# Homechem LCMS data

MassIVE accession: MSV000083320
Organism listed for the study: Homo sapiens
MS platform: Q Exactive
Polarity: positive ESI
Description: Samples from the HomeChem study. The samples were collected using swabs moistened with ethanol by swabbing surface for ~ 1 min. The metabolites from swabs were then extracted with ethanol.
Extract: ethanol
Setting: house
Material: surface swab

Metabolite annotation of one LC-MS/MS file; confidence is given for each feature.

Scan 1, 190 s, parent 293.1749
93.0698 [0.778] [C7H9+]
95.0854 [0.832] [C7H11+]
99.0440 [0.610] [C5H7O2+]
107.0854 [0.890] [C8H11+]
109.0647 [0.955] [C7H9O+]
119.0854 [0.564] [C9H11+]
121.0396 [0.720]
123.0803 [0.751]
125.0596 [0.548] [C7H9O2+]
125.0961 [0.791]
133.1010 [0.477] [C10H13+]
135.0803 [1.000]
137.0959 [0.576] [C9H13O+]
153.0909 [0.675] [C9H13O2+]
159.1167 [0.712] [C12H15+]
167.1067 [0.571] [C10H15O2+]
277.1509 [0.692]
277.1798 [0.475]
Result: The ion is C17H25O4+. Confidence 0.99.

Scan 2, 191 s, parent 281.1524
95.0491 [0.047] [C6H7O+]
99.0439 [0.046] [C5H7O2+]
105.0697 [0.047] [C8H9+]
107.0490 [1.000] [C7H7O+]
111.0803 [0.047] [C7H11O+]
121.0647 [0.108] [C8H9O+]
127.1115 [0.046] [C8H15O+]
133.0647 [0.742] [C9H9O+]
135.0802 [0.049]
145.0647 [0.067] [C10H9O+]
147.0803 [0.418] [C10H11O+]
159.0804 [0.052] [C11H11O+]
161.0959 [0.122] [C11H13O+]
173.0959 [0.050] [C12H13O+]
187.1115 [0.359] [C13H15O+]
245.1533 [0.051]
263.1643 [0.047]
281.1548 [0.047] [C19H21O2+ precursor]
Result: The ion is C19H21O2+. Confidence 0.98.

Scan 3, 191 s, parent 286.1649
95.0854 [0.045] [C7H11+]
97.0647 [0.066] [C6H9O+]
101.0596 [0.163] [C5H9O2+]
111.0802 [0.083] [C7H11O+]
123.0803 [0.055]
125.0595 [1.000] [C7H9O2+]
127.0752 [0.295] [C7H11O2+]
129.0544 [0.084] [C6H9O3+]
139.0752 [0.124] [C8H11O2+]
187.1113 [0.051] [C13H15O+]
191.1066 [0.064] [C12H15O2+]
205.1220 [0.115] [C13H17O2+]
209.1171 [0.448] [C12H17O3+]
215.1068 [0.100] [C14H15O2+]
233.1173 [0.124] [C14H17O3+]
251.1275 [0.672] [C14H19O4+]
269.1380 [0.537] [C14H21O5+]
286.1640 [0.125] [C14H24NO5+ precursor]
Result: The ion is C14H24NO5+. Confidence 1.00.

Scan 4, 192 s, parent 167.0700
79.0543 [0.060] [C6H7+]
93.0698 [0.095] [C7H9+]
97.0647 [0.088] [C6H9O+]
107.0854 [0.170]
109.0647 [0.092] [C7H9O+]
111.0803 [0.055] [C7H11O+]
121.1010 [0.090]
125.0596 [0.092] [C7H9O2+]
125.0960 [0.050]
139.0751 [1.000] [C8H11O2+]
149.0959 [0.092]
167.0701 [0.531] [C9H11O3+ precursor]
Result: The ion is C9H11O3+. Confidence 1.00.

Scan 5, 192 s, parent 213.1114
79.0543 [0.100] [C6H7+]
83.0493 [0.090] [C5H7O+]
83.0856 [0.108] [C6H11+]
93.0699 [0.133] [C7H9+]
95.0490 [0.094] [C6H7O+]
95.0853 [0.107] [C7H11+]
97.0647 [0.139] [C6H9O+]
107.0857 [0.144] [C8H11+]
111.0802 [0.116] [C7H11O+]
125.0594 [0.204] [C7H9O2+]
125.0958 [0.141]
139.0752 [0.877] [C8H11O2+]
153.0910 [0.248] [C9H13O2+]
157.1011 [0.097]
167.0700 [1.000] [C9H11O3+]
171.1166 [0.146]
195.1167 [0.091]
213.1111 [0.132] [C11H17O4+ precursor]
Result: The ion is C11H17O4+. Confidence 0.99.
